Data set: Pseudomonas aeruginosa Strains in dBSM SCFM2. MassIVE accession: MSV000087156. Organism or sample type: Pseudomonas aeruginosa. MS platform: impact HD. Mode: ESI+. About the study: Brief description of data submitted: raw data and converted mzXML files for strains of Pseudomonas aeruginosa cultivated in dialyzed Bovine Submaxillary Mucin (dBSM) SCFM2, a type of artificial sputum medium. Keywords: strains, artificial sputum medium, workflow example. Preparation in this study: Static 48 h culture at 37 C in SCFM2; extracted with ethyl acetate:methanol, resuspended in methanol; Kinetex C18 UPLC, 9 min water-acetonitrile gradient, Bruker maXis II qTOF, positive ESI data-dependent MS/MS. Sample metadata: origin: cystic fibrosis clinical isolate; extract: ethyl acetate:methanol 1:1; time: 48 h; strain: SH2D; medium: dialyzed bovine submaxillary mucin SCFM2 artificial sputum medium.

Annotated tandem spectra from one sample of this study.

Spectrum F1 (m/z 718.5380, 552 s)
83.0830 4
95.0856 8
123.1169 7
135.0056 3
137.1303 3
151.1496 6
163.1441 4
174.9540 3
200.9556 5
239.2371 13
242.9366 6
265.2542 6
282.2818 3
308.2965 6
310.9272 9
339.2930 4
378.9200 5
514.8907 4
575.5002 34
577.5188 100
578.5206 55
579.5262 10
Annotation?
phosphatidylethanolamine; PE 34:1; C39H76NO8P; [M+H]+. Sum composition; the individual chains are not resolved.
Peak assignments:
95.0856 = C7H11+
123.1169 = C9H15+
239.2371 = C16H31O+
577.5188 = C37H69O4+

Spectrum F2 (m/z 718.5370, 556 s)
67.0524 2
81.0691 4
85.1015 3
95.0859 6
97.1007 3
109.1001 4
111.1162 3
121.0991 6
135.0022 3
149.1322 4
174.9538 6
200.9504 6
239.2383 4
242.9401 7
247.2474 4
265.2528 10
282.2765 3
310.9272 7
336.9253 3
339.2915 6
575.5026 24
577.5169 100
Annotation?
PE 34:1, C39H76NO8P, [M+H]+; phosphatidylethanolamine by its class-specific fragments. Only the total of carbons and double bonds is known.
Peak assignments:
95.0859 = C7H11+
109.1001 = C8H13+
149.1322 = C11H17+
265.2528 = C18H33O+
575.5026 = C37H67O4+
577.5169 = C37H69O4+

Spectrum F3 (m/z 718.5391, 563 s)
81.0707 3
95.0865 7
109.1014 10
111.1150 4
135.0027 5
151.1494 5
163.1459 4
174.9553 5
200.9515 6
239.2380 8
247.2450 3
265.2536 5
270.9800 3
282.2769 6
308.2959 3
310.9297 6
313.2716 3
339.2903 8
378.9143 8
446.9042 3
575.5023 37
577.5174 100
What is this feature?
PE 34:1, C39H76NO8P, [M+H]+; phosphatidylethanolamine by its class-specific fragments. Sum composition; the individual chains are not resolved.
Peak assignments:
109.1014 = C8H13+
575.5023 = C37H67O4+
577.5174 = C37H69O4+

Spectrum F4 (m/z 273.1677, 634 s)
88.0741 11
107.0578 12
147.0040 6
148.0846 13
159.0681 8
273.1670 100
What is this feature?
Not annotated.

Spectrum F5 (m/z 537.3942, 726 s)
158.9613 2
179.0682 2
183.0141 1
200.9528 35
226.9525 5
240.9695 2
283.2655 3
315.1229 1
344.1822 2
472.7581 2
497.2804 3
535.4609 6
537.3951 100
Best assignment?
Unknown.

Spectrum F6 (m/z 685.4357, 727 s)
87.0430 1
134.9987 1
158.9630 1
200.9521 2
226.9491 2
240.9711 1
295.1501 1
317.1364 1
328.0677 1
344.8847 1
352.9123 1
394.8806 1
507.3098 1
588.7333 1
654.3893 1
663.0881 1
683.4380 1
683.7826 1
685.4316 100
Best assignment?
No confident match or formula.

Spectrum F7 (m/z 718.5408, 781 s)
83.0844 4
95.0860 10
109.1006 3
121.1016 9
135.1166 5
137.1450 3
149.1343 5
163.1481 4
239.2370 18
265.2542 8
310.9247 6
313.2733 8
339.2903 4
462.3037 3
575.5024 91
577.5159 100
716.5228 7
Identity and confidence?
phosphatidylethanolamine; PE 34:1; C39H76NO8P; [M+H]+.
Peak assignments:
83.0844 = C6H11+
95.0860 = C7H11+
121.1016 = C9H13+
135.1166 = C10H15+
163.1481 = C12H19+
239.2370 = C16H31O+
313.2733 = C19H37O3+
575.5024 = C37H67O4+

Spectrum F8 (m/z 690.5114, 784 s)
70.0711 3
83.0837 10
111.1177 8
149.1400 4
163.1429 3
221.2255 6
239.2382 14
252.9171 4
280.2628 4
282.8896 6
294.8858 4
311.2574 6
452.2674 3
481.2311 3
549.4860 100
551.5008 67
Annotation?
Unknown.

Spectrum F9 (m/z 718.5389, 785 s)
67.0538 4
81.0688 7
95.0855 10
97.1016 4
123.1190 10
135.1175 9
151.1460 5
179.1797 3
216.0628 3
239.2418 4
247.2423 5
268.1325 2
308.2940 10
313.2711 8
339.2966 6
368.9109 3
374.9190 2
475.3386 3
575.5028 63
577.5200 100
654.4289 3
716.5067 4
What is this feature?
[M+H]+ of PE 34:1, C39H76NO8P (rule-based lipid annotation).
Peak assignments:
67.0538 = C5H7+
81.0688 = C6H9+
95.0855 = C7H11+
97.1016 = C7H13+
135.1175 = C10H15+
247.2423 = C18H31+
308.2940 = C20H38NO+
575.5028 = C37H67O4+
577.5200 = C37H69O4+
